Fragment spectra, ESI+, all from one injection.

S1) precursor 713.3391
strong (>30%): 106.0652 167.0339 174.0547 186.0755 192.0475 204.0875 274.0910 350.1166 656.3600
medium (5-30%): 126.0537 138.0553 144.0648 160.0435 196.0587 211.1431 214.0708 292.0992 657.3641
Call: Ion C38H46FN8O3S+; neutral C38H45FN8O3S, RDBE 20; structure open. RT = 1.8 min.
Peak formulas, by exact mass: m/z 144.0648 C6H10NO3+; m/z 160.0435 C9H5FN2+•; m/z 192.0475 C10H10NOS+; m/z 204.0875 C9H10N5O+; m/z 274.0910 C12H17FNO3S+; m/z 656.3600 C36H45FN8O3+•

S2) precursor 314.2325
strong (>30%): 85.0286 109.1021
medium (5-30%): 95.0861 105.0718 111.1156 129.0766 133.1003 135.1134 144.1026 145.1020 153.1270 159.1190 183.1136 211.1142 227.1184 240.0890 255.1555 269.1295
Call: Composition C17H32NO4+; not identified further. Class: Fatty Acyls. RT = 2.4 min.
Peak formulas, by exact mass: m/z 85.0286 C4H5O2+; m/z 95.0861 C7H11+; m/z 133.1003 C10H13+; m/z 144.1026 C7H14NO2+; m/z 153.1270 C10H17O+

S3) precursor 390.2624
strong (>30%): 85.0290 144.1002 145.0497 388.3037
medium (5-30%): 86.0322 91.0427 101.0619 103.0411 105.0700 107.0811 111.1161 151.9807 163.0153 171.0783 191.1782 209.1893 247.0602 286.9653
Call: Composition C21H37NNaO4+; not identified further. Class: Fatty Acyls. Another ion of the same compound would help confirm this. RT = 3.0 min.
Peak formulas, by exact mass: m/z 85.0290 C4H5O2+; m/z 103.0411 C7H5N+•; m/z 105.0700 C8H9+; m/z 111.1161 C8H15+; m/z 145.0497 C6H9O4+; m/z 171.0783 C10H12NaO+; m/z 191.1782 C14H23+; m/z 209.1893 C14H25O+

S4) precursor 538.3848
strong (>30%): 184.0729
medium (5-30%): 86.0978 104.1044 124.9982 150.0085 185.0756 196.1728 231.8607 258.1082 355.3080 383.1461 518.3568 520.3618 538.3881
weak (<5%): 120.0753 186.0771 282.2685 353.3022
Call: Ion C27H57NO7P+, likely [M+H]+ of C27H56NO7P; structure open. Class: Glycerophospholipids. RT = 4.2 min.
Peak formulas, by exact mass: m/z 184.0729 C5H15NO4P+; m/z 538.3881 precursor
Candidates for C27H56NO7P [M+H]+, with the chance of each: CCCCCCCCCCCC(=O)CCCCCCOCC(COP(=O)([O-])OCC[N+](C)(C)C)OC: 0.11; CCCCCCCCCCCCCCC(=O)CCCOCC(COP(=O)([O-])OCC[N+](C)(C)C)OC: 0.07; CCCCCCCCCCCCCCCCOCC(CCOP(=O)([O-])OCC[N+](C)(C)C)OC(C)=O: 0.03; something else: 0.79

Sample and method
Source: Mus musculus
Mass spectrometer: impact
Genotype: ApoE knockout
Material: feces
Project: ApoE-Knockout Mice Hypoxia Antibiotics
MassIVE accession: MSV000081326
